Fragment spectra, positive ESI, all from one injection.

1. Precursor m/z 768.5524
strong (>30%): 184.0730 [C5H15NO4P+] 341.3059 [C21H41O3+] 623.4991 [C34H72O7P+] 627.5342 [C41H71O4+] 628.5355
medium (5-30%): 81.0769 85.1010 [C6H13+] 93.0717 99.1169 [C7H15+] 102.1237 109.1007 [C8H13+] 120.9661 123.1226 131.0887 133.0992 134.1010 138.0545 [C7H8NO2+] 185.1311 203.1782 [C15H23+] 208.1143 224.2091 249.2587 [C18H33+] 269.2269 [C20H29+] 330.2695 342.3161 [C24H40N+] 343.3106 359.2668 513.1126 624.5018 625.5245 626.2829 626.5193 629.5424 632.4821 [C38H67NO4P+] 707.6399 766.5360
Assignment: Ion formula C43H79NO8P+; adduct and structure open. Likely class: Glycerophospholipids. Confidence 0.98. Retention 9.6 min.

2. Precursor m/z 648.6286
strong (>30%): 264.2675 [C18H34N+]
medium (5-30%): 53.9756 80.9444 81.0678 84.0916 109.0988 115.0688 117.0884 135.1155 148.9344 157.1272 177.0633 178.0884 182.8981 215.1611 216.9200 226.9525 232.1349 252.2684 [C17H34N+] 264.1330 265.2749 266.2743 279.0635 282.2785 [C18H36NO+] 284.2847 446.8672 469.3168 613.6068 614.8878 617.4042 630.6030 631.6213 632.6409 645.4966 646.2630 646.4929
Assignment: Level 3: Cer 18:1;O2/24:1 | C42H81NO3 | [M+H]+. Retention 10.1 min.

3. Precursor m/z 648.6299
strong (>30%): 264.2673 [C18H34N+] 265.2713 282.2775 [C18H36NO+] 646.4279
medium (5-30%): 94.0864 120.9881 123.1139 176.0627 182.8985 204.1055 218.9307 229.1535 232.1351 233.1364 233.9630 252.2647 252.3155 263.9431 266.2772 268.8259 270.3109 283.2823 284.8152 287.2862 403.1285 408.3056 436.9690 483.0249 521.0051 525.6298 612.6043 [C42H78NO+] 630.6122 644.8808 645.4615 646.6185 646.9280
Assignment: Cer 18:1;O2/24:1, C42H81NO3, [M+H]+; ceramide by its class-specific fragments. Retention 10.3 min.

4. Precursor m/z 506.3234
strong (>30%): 104.1081 184.0730 [C5H15NO4P+]
medium (5-30%): 86.0972 [C5H12N+] 121.9013 125.0010 128.0903 133.1036 136.0437 145.1046 149.1359 155.1996 166.0744 181.0208 184.0992 185.0876 194.9958 196.0131 213.1628 [C16H21+] 216.0632 [C5H15NO6P+] 237.0313 [C11H10O4P+] 263.2906 290.9360 303.9837 306.9647 327.2936 337.2854 [C18H42O3P+] 344.9142 346.1854 365.3038 [C23H41O3+] 443.8513 461.1579 486.9200 491.3559 492.2684 492.3550 504.3648
Assignment: Ion formula C25H49NO7P+; adduct and structure open. Likely class: Glycerophospholipids. Confidence 0.94. Retention 7.1 min.

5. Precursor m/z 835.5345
strong (>30%): 429.2610 431.2775
medium (5-30%): 353.2462 355.2613 373.2716 389.2707 [C24H37O4+] 407.2788 430.2643 432.2774
weak (<5%): 354.2491 371.2586 372.2624 374.2755 390.2709 391.2817 408.2807 424.3025 428.9073 447.2736 449.2794 631.4073 631.9138 632.4144 632.9089 633.4103
Assignment: Ion formula C48H76NaO10+; adduct and structure open. Likely class: Steroids and steroid derivatives. Confidence 0.93. Retention 5.3 min.

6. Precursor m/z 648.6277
strong (>30%): 264.2674 [C18H34N+] 265.2710
medium (5-30%): 81.0714 125.0689 140.9137 157.1272 164.0542 177.0633 189.0488 190.8982 211.2024 215.1670 232.1386 233.1816 252.2691 [C17H34N+] 253.2674 264.1622 268.2943 279.2529 282.2783 [C18H36NO+] 282.3140 [C19H40N+] 295.1862 305.1284 314.8648 321.1391 323.8807 346.7884 401.2022 461.2388 481.2778 487.1786 523.5933 621.4067 646.4226 646.5159 646.9102
Assignment: Level 3: Cer 18:1;O2/24:1 | C42H81NO3 | [M+H]+. Retention 10.0 min.

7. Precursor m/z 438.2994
strong (>30%): 266.2852 [C18H36N+]
medium (5-30%): 98.9839 [H4O4P+] 155.0113 [C3H8O5P+] 267.2870 268.2961 284.2950 [C18H38NO+] 364.2623 [C18H39NO4P+] 420.2913
weak (<5%): 84.0802 [C5H10N+] 93.0693 95.0860 [C7H11+] 99.0082 136.0155 189.1313 198.0495 266.2412 285.2986 365.2596 380.3123 438.3012 [C21H45NO6P+ (precursor)]
Assignment: C21H44NO6P, [M+H]+: LPE O-16:1 or an isomer (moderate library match). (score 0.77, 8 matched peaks). Retention 6.9 min.

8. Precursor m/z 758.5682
strong (>30%): 184.0731 [C5H15NO4P+]
medium (5-30%): 129.1027 138.9108 140.1176 154.9103 185.0777 187.0756 [C12H11O2+] 211.7694 213.1660 227.1028 329.1977 333.1552 348.0971 356.1316 359.1653 372.2263 385.1925 [C23H30O3P+] 387.1771 388.1830 391.2124 416.7072 419.1576 425.2742 427.2124 428.0807 431.2989 432.2469 433.2579 433.3448 [C24H50O4P+] 437.1809 461.3124 479.3228 496.3530 [C28H51NO4P+] 667.3807 758.5578
weak (<5%): 186.0872
Assignment: [M+H]+ of PC 34:2, C42H80NO8P (rule-based lipid annotation). Retention 7.9 min.

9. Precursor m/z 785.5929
strong (>30%): 357.2794 [C24H37O2+] 358.2847
medium (5-30%): 84.0840 97.9900 121.0907 135.0556 136.0809 137.0589 [C8H9O2+] 155.1181 163.1509 165.0923 169.1215 [C10H17O2+] 173.1364 175.1481 [C13H19+] 189.1671 190.1740 190.1932 207.1375 [C13H19O2+] 209.1536 [C13H21O2+] 221.1529 [C14H21O2+] 225.0254 228.1853 229.1923 231.1042 245.1860 247.1725 275.0867 275.1978 291.2313 [C19H31O2+] 300.1284 311.9163 355.3926 [C24H51O+] 369.0342 413.2323 [C25H33O5+] 444.2663 535.1420
Assignment: Ion formula C48H81O8+; adduct and structure open. Confidence 0.98. Retention 5.7 min.

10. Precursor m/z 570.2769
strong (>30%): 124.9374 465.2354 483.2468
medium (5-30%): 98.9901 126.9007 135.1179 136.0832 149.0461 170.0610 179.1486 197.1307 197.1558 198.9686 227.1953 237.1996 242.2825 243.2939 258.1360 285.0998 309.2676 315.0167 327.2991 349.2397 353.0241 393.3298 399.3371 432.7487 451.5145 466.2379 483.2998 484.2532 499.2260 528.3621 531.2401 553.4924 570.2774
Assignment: No confident match or formula. Retention 7.3 min.

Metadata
Species: Mus musculus
Acquired on: maXis
Extract: ethanol-water (9:1)
Health: healthy
Sex: female
Genotype: specific pathogen free
Method: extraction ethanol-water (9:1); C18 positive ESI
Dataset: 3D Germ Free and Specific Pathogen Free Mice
Tags: mouse
